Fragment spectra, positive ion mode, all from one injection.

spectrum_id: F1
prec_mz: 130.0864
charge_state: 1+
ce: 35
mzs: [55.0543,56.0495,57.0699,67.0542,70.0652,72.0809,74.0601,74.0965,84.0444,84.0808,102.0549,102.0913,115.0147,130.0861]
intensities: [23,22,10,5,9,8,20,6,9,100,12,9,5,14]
label: ["C4H7+ loss of C2H5NO2","C3H6N+ loss of C3H6O2","C4H9+ loss of C2H3NO2","C5H7+ loss of CH5NO2","C4H8N+ loss of C2H4O2","C4H10N+ loss of C2H2O2","C3H8NO+ loss of C3H4O","C4H12N+ loss of C2O2","C4H6NO+ loss of C2H6O","C5H10N+ loss of CH2O2","C4H8NO2+ loss of C2H4","C5H12NO+ loss of CO",null,"precursor"]
-> The ion is C6H12NO2+. Observed at 14.7 min.

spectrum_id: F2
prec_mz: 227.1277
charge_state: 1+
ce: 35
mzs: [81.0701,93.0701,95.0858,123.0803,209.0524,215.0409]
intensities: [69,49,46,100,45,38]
label: ["C6H9+","C7H9+","C7H11+","C8H11O+",null,null]
-> The ion is C12H19O4+. Observed at 14.2 min.
Possible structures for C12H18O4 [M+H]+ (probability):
  COC(=O)C1(CCC(C)=O)CCC(C)C1=O 0.09
  (2,2-dimethyl-7-oxooxepan-3-yl) 2-methylprop-2-enoate, C=C(C)C(=O)OC1CCCC(=O)OC1(C)C 0.05
  CC1(C)OC(=O)C(C)(C2(O)C=CCCC2)O1 0.04
  not listed 0.82

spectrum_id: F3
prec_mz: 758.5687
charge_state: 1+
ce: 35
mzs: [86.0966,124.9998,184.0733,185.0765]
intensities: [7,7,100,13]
label: ["C5H12N+","C2H6O4P+","C5H15NO4P+",null]
-> Fragments are those of a phosphatidylcholine. Mass fits PC 34:2, C42H80NO8P, as [M+H]+. Observed at 13.8 min.

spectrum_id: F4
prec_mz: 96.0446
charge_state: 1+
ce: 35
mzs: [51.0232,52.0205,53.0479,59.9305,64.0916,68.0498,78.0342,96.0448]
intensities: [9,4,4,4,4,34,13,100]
label: ["C4H3+ loss of CH3NO",null,null,null,null,"C4H6N+ loss of CO","C5H4N+ loss of H2O","precursor"]
-> C5H6NO+; most likely C5H5NO as [M+H]+. No structure assigned. Observed at 14.8 min.
Possible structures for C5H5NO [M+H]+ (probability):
  3-hydroxypyridine, Oc1cccnc1 0.30
  2-Pyridone, O=c1cccc[nH]1 0.11
  4-Pyridinol, O=c1cc[nH]cc1 0.10
  not listed 0.49

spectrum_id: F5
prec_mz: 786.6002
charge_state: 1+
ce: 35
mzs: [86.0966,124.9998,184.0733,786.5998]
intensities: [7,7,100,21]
label: ["C5H12N+","C2H6O4P+","C5H15NO4P+","precursor"]
-> phosphatidylcholine; PC 36:2; C44H84NO8P; [M+H]+. Observed at 14.0 min.

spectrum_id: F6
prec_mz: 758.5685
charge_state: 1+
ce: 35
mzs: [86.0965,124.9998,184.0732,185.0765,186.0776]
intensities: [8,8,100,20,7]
label: ["C5H12N+","C2H6O4P+","C5H15NO4P+",null,null]
-> phosphatidylcholine; PC 34:2; C42H80NO8P; [M+H]+. Observed at 14.3 min.

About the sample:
Acquired on: Thermo Orbitrap ID-X tribrid
Run type: pooled QC
This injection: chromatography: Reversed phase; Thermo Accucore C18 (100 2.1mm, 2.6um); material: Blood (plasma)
Title: Metabolomics of COVID patients
